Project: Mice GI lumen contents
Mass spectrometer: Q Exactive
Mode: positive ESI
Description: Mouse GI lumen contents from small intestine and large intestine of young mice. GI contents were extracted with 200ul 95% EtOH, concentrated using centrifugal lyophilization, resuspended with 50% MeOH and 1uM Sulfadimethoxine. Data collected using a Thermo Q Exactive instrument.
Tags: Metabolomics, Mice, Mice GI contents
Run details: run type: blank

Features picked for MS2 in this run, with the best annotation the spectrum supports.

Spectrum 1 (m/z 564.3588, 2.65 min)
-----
87.044 / 11.4 C4H7O2+
89.060 / 100.0 C4H9O2+
133.086 / 51.6 C6H13O3+
177.112 / 11.5 C8H17O4+
-----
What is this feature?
Formula C24H50O13, ion [M+NH4]+. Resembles dodecaethylene glycol (O(CCO)CCOCCOCCOCCOCCOCCOCCOCCOCCOCCOCCO) but not peak for peak; possibly an isomer.

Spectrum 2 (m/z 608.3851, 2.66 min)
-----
87.044 / 13.3 C4H7O2+
89.060 / 100.0 C4H9O2+
133.086 / 52.7 C6H13O3+
177.112 / 10.9 C8H17O4+
-----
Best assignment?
Level 3: C26H54O14 | [M+NH4]+ | HO-PEG13-OH or isomer | O(CCOCCOCCOCCOCCO)CCOCCOCCOCCOCCOCCOCCOCCO

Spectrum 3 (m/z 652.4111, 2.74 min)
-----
87.044 / 13.5 C4H7O2+
89.060 / 100.0 C4H9O2+
90.063 / 4.7
133.086 / 47.1 C6H13O3+
177.112 / 10.2 C8H17O4+
-----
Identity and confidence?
Formula C28H58O15, ion [M+NH4]+. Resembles HO-PEG14-OH (OCCOCCOCCOCCOCCOCCOCCOCCOCCOCCOCCOCCOCCOCCO) but not peak for peak; possibly an isomer.

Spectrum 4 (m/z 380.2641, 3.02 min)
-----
57.034 / 9.0 C3H5O+
69.034 / 12.8 C4H5O+
81.070 / 13.8 C6H9+
89.060 / 17.6 C4H9O2+
97.065 / 16.9 C6H9O+
109.065 / 19.4 C7H9O+
109.101 / 9.5 C8H13+
123.081 / 22.4 C8H11O+
127.075 / 17.2 C7H11O2+
133.086 / 12.2 C6H13O3+
149.096 / 14.9 C10H13O+
273.184 / 13.2
291.195 / 100.0 C18H27O3+
292.199 / 21.3
-----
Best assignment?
Ion C18H38NO7+, likely [M+NH4]+ of C18H34O7; structure open. (p = 0.91)

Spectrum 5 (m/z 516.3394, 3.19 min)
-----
73.065 / 5.9 C4H9O+
83.049 / 6.2 C5H7O+
83.086 / 5.4 C6H11+
87.044 / 13.7 C4H7O2+
89.060 / 91.2 C4H9O2+
90.063 / 6.5
95.049 / 7.5 C6H7O+
97.065 / 7.6 C6H9O+
99.044 / 21.0 C5H7O2+
111.080 / 8.6 C7H11O+
133.086 / 53.3 C6H13O3+
155.107 / 100.0 C9H15O2+
156.110 / 9.3
177.112 / 13.2 C8H17O4+
-----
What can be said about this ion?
Ion C23H50NO11+, likely [M+NH4]+ of C23H46O11; structure open. (p = 0.92)

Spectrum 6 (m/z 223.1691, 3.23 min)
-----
69.070 / 26.5 C5H9+
95.085 / 27.9 C7H11+
107.086 / 38.1 C8H11+
109.101 / 42.0 C8H13+
113.964 / 32.1
119.086 / 31.0 C9H11+
121.101 / 39.9
123.117 / 27.1
141.959 / 31.3
149.023 / 89.3
149.132 / 54.4 C11H17+
163.112 / 100.0 C11H15O+
165.127 / 28.8 C11H17O+
223.170 / 32.0 C14H23O2+ (precursor)
-----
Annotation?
Ion formula C14H23O2+; adduct and structure open. (p = 0.99)

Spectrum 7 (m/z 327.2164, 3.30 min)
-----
57.034 / 13.3 C3H5O+
81.070 / 10.7 C6H9+
95.085 / 10.3 C7H11+
97.065 / 8.8 C6H9O+
99.080 / 16.6 C6H11O+
107.049 / 10.1 C7H7O+
109.065 / 13.7 C7H9O+
123.080 / 31.5 C8H11O+
125.096 / 10.2 C8H13O+
149.096 / 29.0 C10H13O+
219.138 / 11.6
273.185 / 21.9 C18H25O2+
291.195 / 100.0 C18H27O3+
292.199 / 23.1
-----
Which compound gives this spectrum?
Ion C18H31O5+, likely [M+H]+ of C18H30O5; structure open. (p = 0.84)

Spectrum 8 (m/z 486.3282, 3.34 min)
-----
87.044 / 10.0 C4H7O2+
89.060 / 100.0 C4H9O2+
90.063 / 6.7
97.065 / 8.7 C6H9O+
99.044 / 13.3 C5H7O2+
125.096 / 8.3 C8H13O+
133.086 / 62.7 C6H13O3+
143.107 / 6.7 C8H15O2+
169.122 / 69.4 C10H17O2+
170.126 / 10.0
177.112 / 12.0 C8H17O4+
239.149 / 8.3 C10H23O6+
283.175 / 10.0 C12H27O7+
327.201 / 26.4 C14H31O8+
-----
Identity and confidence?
Ion C22H48NO10+, likely [M+NH4]+ of C22H44O10; structure open. Likely class: Fatty Acyls. (p = 0.94)

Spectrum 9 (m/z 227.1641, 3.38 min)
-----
69.070 / 8.7 C5H9+
71.049 / 9.8 C4H7O+
81.070 / 10.0 C6H9+
83.086 / 8.0 C6H11+
85.065 / 6.4 C5H9O+
90.977 / 16.6
95.085 / 13.4 C7H11+
97.065 / 6.1 C6H9O+
109.101 / 10.2 C8H13+
121.101 / 6.1
153.091 / 6.5 C9H13O2+
209.154 / 100.0 C13H21O2+
210.157 / 12.5
210.222 / 14.1
-----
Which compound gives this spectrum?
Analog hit: 12-Hydroxy lauric acid | O=C(O)CCCCCCCCCCCO | [M+H-2H2O]+ | delta +46.0055 | +CH2O2. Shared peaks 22, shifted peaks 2. That gives C13H23O3+. The formula is firmer than the structure.

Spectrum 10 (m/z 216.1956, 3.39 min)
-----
55.055 / 33.4 C4H7+
69.070 / 46.7 C5H9+
81.070 / 92.0 C6H9+
83.086 / 67.1 C6H11+
95.085 / 100.0 C7H11+
97.065 / 33.5 C6H9O+
97.101 / 62.5 C7H13+
107.085 / 45.1 C8H11+
109.101 / 38.6 C8H13+
111.044 / 50.9
121.101 / 57.3
157.101 / 37.1
163.148 / 81.3 C12H19+
181.159 / 51.3 C12H21O+
-----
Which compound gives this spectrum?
Ion C12H26NO2+, likely [M+NH4]+ of C12H22O2; structure open. (p = 0.93)

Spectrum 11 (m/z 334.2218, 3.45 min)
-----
69.070 / 53.2 C5H9+
81.070 / 55.1 C6H9+
85.065 / 48.8 C5H9O+
95.085 / 92.8 C7H11+
97.065 / 100.0 C6H9O+
99.044 / 75.0 C5H7O2+
101.060 / 52.8 C5H9O2+
107.086 / 44.6 C8H11+
109.101 / 51.4 C8H13+
111.080 / 61.2 C7H11O+
113.060 / 86.2 C6H9O2+
121.101 / 52.1
123.080 / 64.6 C8H11O+
125.096 / 50.4 C8H13O+
-----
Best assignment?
Ion formula C16H32NO6+; adduct and structure open. (p = 0.98)

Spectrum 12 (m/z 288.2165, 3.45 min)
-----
71.049 / 11.4 C4H7O+
81.070 / 11.3 C6H9+
83.086 / 11.4 C6H11+
85.065 / 10.9 C5H9O+
90.977 / 33.2
95.085 / 16.7 C7H11+
97.065 / 15.2 C6H9O+
107.086 / 12.5 C8H11+
109.101 / 19.4 C8H13+
111.080 / 12.6 C7H11O+
121.101 / 12.9
149.132 / 18.4 C11H17+
226.180 / 100.0 C13H24NO2+
253.180 / 15.1 C15H25O3+
-----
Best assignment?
Ion formula C15H30NO4+; adduct and structure open. (p = 0.98)

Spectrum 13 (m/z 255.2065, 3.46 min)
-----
73.040 / 12.7 C2H5N2O+
81.070 / 29.2 C6H9+
95.085 / 51.9 C7H11+
107.086 / 12.6 C8H11+
109.101 / 52.9 C8H13+
121.101 / 23.0
123.081 / 13.3 C8H11O+
123.117 / 39.5
135.117 / 13.1 C10H15+
141.102 / 24.0 C7H13N2O+
165.164 / 87.4 C12H21+
166.167 / 14.2
225.196 / 49.6 C13H25N2O+
255.206 / 100.0 C14H27N2O2+ (precursor)
-----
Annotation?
Ion formula probably C14H27N2O2+. (p = 0.81)

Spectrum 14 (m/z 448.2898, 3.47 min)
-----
83.049 / 23.1 C5H7O+
95.086 / 52.1 C7H11+
97.065 / 100.0 C6H9O+
99.044 / 57.3 C5H7O2+
101.060 / 24.6 C5H9O2+
107.085 / 25.6 C8H11+
109.065 / 21.9 C7H9O+
111.081 / 47.7 C7H11O+
113.060 / 45.7 C6H9O2+
115.075 / 38.3 C6H11O2+
121.101 / 23.8
123.081 / 84.4 C8H11O+
137.096 / 24.5 C9H13O+
139.076 / 32.4 C8H11O2+
-----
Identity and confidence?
Ion C22H42NO8+, likely [M+NH4]+ of C22H38O8; structure open. (p = 0.93)

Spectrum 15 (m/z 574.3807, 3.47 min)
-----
55.055 / 7.1 C4H7+
87.044 / 6.3 C4H7O2+
89.060 / 100.0 C4H9O2+
95.086 / 6.5 C7H11+
97.065 / 6.8 C6H9O+
99.044 / 12.5 C5H7O2+
107.085 / 8.0 C8H11+
123.080 / 7.9 C8H11O+
125.096 / 9.3 C8H13O+
133.086 / 80.4 C6H13O3+
134.089 / 5.7
143.107 / 6.1 C8H15O2+
169.122 / 59.6 C10H17O2+
177.112 / 15.5 C8H17O4+
-----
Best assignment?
Ion C26H56NO12+, likely [M+NH4]+ of C26H52O12; structure open. (p = 0.92)

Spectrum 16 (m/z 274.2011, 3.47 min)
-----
69.070 / 25.4 C5H9+
81.070 / 44.4 C6H9+
83.086 / 45.6 C6H11+
95.085 / 50.9 C7H11+
97.065 / 22.4 C6H9O+
99.080 / 43.5 C6H11O+
109.101 / 30.0 C8H13+
121.101 / 43.3
123.117 / 49.6
125.096 / 31.5 C8H13O+
175.148 / 30.4 C13H19+
193.159 / 20.9 C13H21O+
212.164 / 100.0 C12H22NO2+
239.164 / 28.4 C14H23O3+
-----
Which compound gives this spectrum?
Ion formula C14H28NO4+; adduct and structure open. (p = 0.97)

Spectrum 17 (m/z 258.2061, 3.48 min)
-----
69.070 / 46.4 C5H9+
81.070 / 60.0 C6H9+
83.086 / 39.9 C6H11+
95.085 / 100.0 C7H11+
99.080 / 36.1 C6H11O+
107.086 / 39.8 C8H11+
109.101 / 78.2 C8H13+
121.101 / 44.3
123.117 / 43.4
135.117 / 39.2 C10H15+
142.123 / 56.2
161.132 / 38.2 C12H17+
223.169 / 64.8 C14H23O2+
241.216 / 35.8
-----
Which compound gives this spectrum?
Ion formula C14H28NO3+; adduct and structure open. (p = 1.00)

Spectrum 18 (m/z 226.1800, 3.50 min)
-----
69.070 / 16.2 C5H9+
71.049 / 11.6 C4H7O+
81.070 / 24.9 C6H9+
83.086 / 22.9 C6H11+
90.977 / 12.2
95.085 / 31.4 C7H11+
97.101 / 12.8 C7H13+
107.086 / 13.3 C8H11+
109.101 / 20.2 C8H13+
121.101 / 13.5
163.148 / 12.8 C12H19+
180.175 / 29.8 C12H22N+
209.154 / 100.0 C13H21O2+
226.180 / 32.4 C13H24NO2+ (precursor)
-----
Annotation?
Ion formula probably C13H24NO2+. (p = 0.82) Co-elutes with 12, which gives this ion as a fragment: possibly formed in the source.

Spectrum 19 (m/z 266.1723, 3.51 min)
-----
59.049 / 13.8 C3H7O+
81.070 / 4.5 C6H9+
95.085 / 7.2 C7H11+
107.086 / 6.5 C8H11+
109.065 / 6.5 C7H9O+
109.101 / 7.3 C8H13+
119.086 / 4.7 C9H11+
121.101 / 6.8
123.080 / 7.4 C8H11O+
135.117 / 5.6 C10H15+
169.086 / 5.2 C9H13O3+
237.196 / 7.3
249.184 / 4.5
266.172 / 100.0 C13H25NNaO3+ (precursor)
-----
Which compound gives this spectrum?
Ion C13H25NNaO3+, likely [M+Na]+ of C13H25NO3; structure open. Likely class: Fatty Acyls. Another ion of the same compound would help confirm this. (p = 0.92)

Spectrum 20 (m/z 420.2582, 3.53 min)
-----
81.070 / 31.8 C6H9+
89.060 / 28.4 C4H9O2+
95.085 / 48.1 C7H11+
97.065 / 100.0 C6H9O+
99.044 / 74.6 C5H7O2+
101.060 / 35.9 C5H9O2+
109.101 / 25.9 C8H13+
111.080 / 67.9 C7H11O+
113.060 / 36.6 C6H9O2+
121.101 / 33.5
123.080 / 62.0 C8H11O+
125.096 / 28.6 C8H13O+
137.096 / 29.5 C9H13O+
139.076 / 29.8 C8H11O2+
-----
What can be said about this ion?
Ion C20H38NO8+, likely [M+NH4]+ of C20H34O8; structure open. (p = 0.92)

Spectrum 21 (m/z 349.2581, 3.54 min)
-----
67.054 / 19.1 C5H7+
69.070 / 19.6 C5H9+
81.070 / 30.6 C6H9+
85.101 / 47.1 C6H13+
93.070 / 23.6 C7H9+
95.085 / 41.3 C7H11+
113.096 / 56.4 C7H13O+
121.101 / 39.0
139.112 / 29.3 C9H15O+
147.117 / 22.2 C11H15+
165.127 / 20.9 C11H17O+
277.216 / 64.0 C18H29O2+
295.226 / 100.0 C18H31O3+
296.230 / 21.2
-----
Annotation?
Ion C18H37O6+, likely [M+H]+ of C18H36O6; structure open. (p = 0.98).
Possible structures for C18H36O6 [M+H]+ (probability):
9,10,12,13-Tetrahydroxyoctadecanoic acid, CCCCCC(O)C(O)CC(O)C(O)CCCCCCCC(=O)O: 0.34
Tetrasclerol E, CCCC(O)C(O)CCC(O)C(O)CCCCCCCCC(=O)O: 0.06
other: 0.60

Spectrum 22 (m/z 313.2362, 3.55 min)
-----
81.070 / 49.1 C6H9+
85.101 / 100.0 C6H13+
95.085 / 65.3 C7H11+
97.065 / 60.3 C6H9O+
99.080 / 42.5 C6H11O+
107.086 / 35.2 C8H11+
109.101 / 36.8 C8H13+
113.096 / 99.9 C7H13O+
121.101 / 73.3
123.080 / 48.3 C8H11O+
137.096 / 32.7 C9H13O+
149.060 / 66.4 C9H9O2+
277.216 / 55.7 C18H29O2+
295.226 / 63.9 C18H31O3+
-----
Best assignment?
Ion formula C18H33O4+; adduct and structure open. (p = 1.00)

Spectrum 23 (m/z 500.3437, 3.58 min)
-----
87.044 / 5.5 C4H7O2+
89.060 / 100.0 C4H9O2+
90.063 / 6.8
95.085 / 5.9 C7H11+
97.065 / 6.2 C6H9O+
99.044 / 5.3 C5H7O2+
109.065 / 5.4 C7H9O+
121.101 / 5.3
123.080 / 8.7 C8H11O+
133.086 / 69.1 C6H13O3+
177.112 / 9.3 C8H17O4+
183.138 / 36.3 C11H19O2+
184.141 / 5.5
327.201 / 27.3 C14H31O8+
-----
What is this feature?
Ion C23H50NO10+, likely [M+NH4]+ of C23H46O10; structure open. (p = 0.92)

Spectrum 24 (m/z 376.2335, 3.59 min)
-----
81.070 / 31.3 C6H9+
95.085 / 50.9 C7H11+
97.065 / 100.0 C6H9O+
99.044 / 60.0 C5H7O2+
99.080 / 31.6 C6H11O+
101.060 / 41.4 C5H9O2+
109.065 / 31.3 C7H9O+
109.101 / 32.5 C8H13+
111.080 / 42.4 C7H11O+
113.060 / 63.0 C6H9O2+
115.075 / 40.4 C6H11O2+
121.101 / 35.3
123.081 / 74.5 C8H11O+
137.096 / 28.6 C9H13O+
-----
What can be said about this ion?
Ion C18H34NO7+, likely [M+NH4]+ of C18H30O7; structure open. (p = 0.96)

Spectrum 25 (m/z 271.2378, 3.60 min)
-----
61.040 / 29.2
69.070 / 23.0 C5H9+
73.040 / 68.3 C2H5N2O+
81.070 / 25.1 C6H9+
83.086 / 25.3 C6H11+
95.085 / 66.2 C7H11+
109.101 / 55.6 C8H13+
123.117 / 20.5
193.195 / 33.6 C14H25+
195.138 / 38.6
228.196 / 35.2 C13H26NO2+
241.227 / 100.0 C14H29N2O+
253.227 / 26.1 C15H29N2O+
255.159 / 25.3
-----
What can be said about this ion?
C15H31N2O2+ fits the precursor and fragments; [M+H]+ of C15H30N2O2. Structure not assigned.

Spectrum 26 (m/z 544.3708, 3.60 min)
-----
81.070 / 5.2 C6H9+
87.044 / 5.8 C4H7O2+
89.060 / 100.0 C4H9O2+
93.070 / 5.7 C7H9+
95.086 / 5.3 C7H11+
97.065 / 5.5 C6H9O+
99.044 / 5.2 C5H7O2+
133.086 / 73.3 C6H13O3+
139.112 / 6.2 C9H15O+
157.122 / 5.2 C9H17O2+
177.112 / 17.6 C8H17O4+
183.138 / 32.6 C11H19O2+
327.201 / 7.9 C14H31O8+
371.227 / 15.7 C16H35O9+
-----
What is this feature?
Ion C25H54NO11+, likely [M+NH4]+ of C25H50O11; structure open. (p = 0.94)

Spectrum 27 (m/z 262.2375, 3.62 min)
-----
56.050 / 6.2 C3H6N+
57.070 / 5.6 C4H9+
58.066 / 6.0 C3H8N+
74.060 / 8.7 C3H8NO+
83.086 / 5.7 C6H11+
88.076 / 6.5 C4H10NO+
90.976 / 4.4
95.085 / 5.3 C7H11+
109.101 / 4.5 C8H13+
122.081 / 9.9 C4H12NO3+
214.217 / 40.3 C13H28NO+
215.220 / 5.6
246.222 / 11.7
262.237 / 100.0 C14H32NO3+ (precursor)
-----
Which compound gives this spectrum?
Ion formula probably C14H32NO3+. (p = 0.88)

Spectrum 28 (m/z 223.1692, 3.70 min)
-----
81.070 / 19.8 C6H9+
93.070 / 17.5 C7H9+
95.085 / 22.9 C7H11+
107.086 / 34.9 C8H11+
109.101 / 37.0 C8H13+
119.086 / 17.6 C9H11+
121.101 / 32.4
141.959 / 20.1
147.117 / 18.1 C11H15+
149.023 / 62.5
149.133 / 42.9 C11H17+
163.112 / 100.0 C11H15O+
163.148 / 23.2 C12H19+
223.169 / 22.0 C14H23O2+ (precursor)
-----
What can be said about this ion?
Ion formula C14H23O2+; adduct and structure open. (p = 0.99)

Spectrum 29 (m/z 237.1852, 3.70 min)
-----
59.050 / 14.6 C3H7O+
81.070 / 9.4 C6H9+
95.085 / 15.3 C7H11+
105.034 / 22.6 C7H5O+
107.085 / 12.3 C8H11+
109.101 / 12.1 C8H13+
121.101 / 20.9
123.080 / 28.0 C8H11O+
161.132 / 12.3 C12H17+
163.075 / 29.7
178.099 / 9.9
194.118 / 29.8
219.174 / 100.0 C15H23O+
220.178 / 34.9
-----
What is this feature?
Ion formula C15H25O2+; adduct and structure open. (p = 1.00)

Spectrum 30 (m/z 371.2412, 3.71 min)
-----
81.070 / 20.1 C6H9+
89.060 / 17.0 C4H9O2+
93.070 / 14.9 C7H9+
95.086 / 22.9 C7H11+
97.065 / 25.4 C6H9O+
99.044 / 12.0 C5H7O2+
109.065 / 12.4 C7H9O+
109.101 / 22.0 C8H13+
111.081 / 20.3 C7H11O+
121.101 / 23.1
123.081 / 58.4 C8H11O+
125.096 / 12.6 C8H13O+
137.096 / 14.7 C9H13O+
371.241 / 100.0 C18H36NaO6+ (precursor)
-----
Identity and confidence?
Ion C18H36NaO6+, likely [M+Na]+ of C18H36O6; structure open. Another ion of the same compound would help confirm this. (p = 0.91)

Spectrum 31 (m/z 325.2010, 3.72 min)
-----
81.070 / 22.8 C6H9+
93.070 / 22.7 C7H9+
95.085 / 30.6 C7H11+
97.065 / 35.3 C6H9O+
107.086 / 23.3 C8H11+
109.065 / 32.0 C7H9O+
109.101 / 25.7 C8H13+
113.060 / 25.2 C6H9O2+
121.101 / 56.2
123.080 / 100.0 C8H11O+
137.096 / 23.0 C9H13O+
139.112 / 23.7 C9H15O+
169.086 / 32.8 C9H13O3+
263.164 / 26.3 C16H23O3+
-----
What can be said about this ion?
Ion formula C18H29O5+; adduct and structure open. (p = 0.99)

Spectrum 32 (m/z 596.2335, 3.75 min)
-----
89.060 / 34.7 C4H9O2+
149.023 / 100.0 C8H5O3+
150.027 / 8.4
193.050 / 21.4 C10H9O4+
237.076 / 6.9 C12H13O5+
281.102 / 8.4 C14H17O6+
473.144 / 4.4
-----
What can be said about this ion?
Ion C28H38NO13+, likely [M+NH4]+ of C28H34O13; structure open. (p = 0.98).
Possible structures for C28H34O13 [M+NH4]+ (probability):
O=C(OCCOCCO)c1ccccc1C(=O)OCCOCCOC(=O)c1ccccc1C(=O)OCCOCCO: 0.27
other: 0.73

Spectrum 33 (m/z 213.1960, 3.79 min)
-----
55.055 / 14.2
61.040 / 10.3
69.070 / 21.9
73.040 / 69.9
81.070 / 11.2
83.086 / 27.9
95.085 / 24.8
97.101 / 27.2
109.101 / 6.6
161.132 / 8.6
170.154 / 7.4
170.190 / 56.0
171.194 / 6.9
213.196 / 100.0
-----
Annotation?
Not annotated.
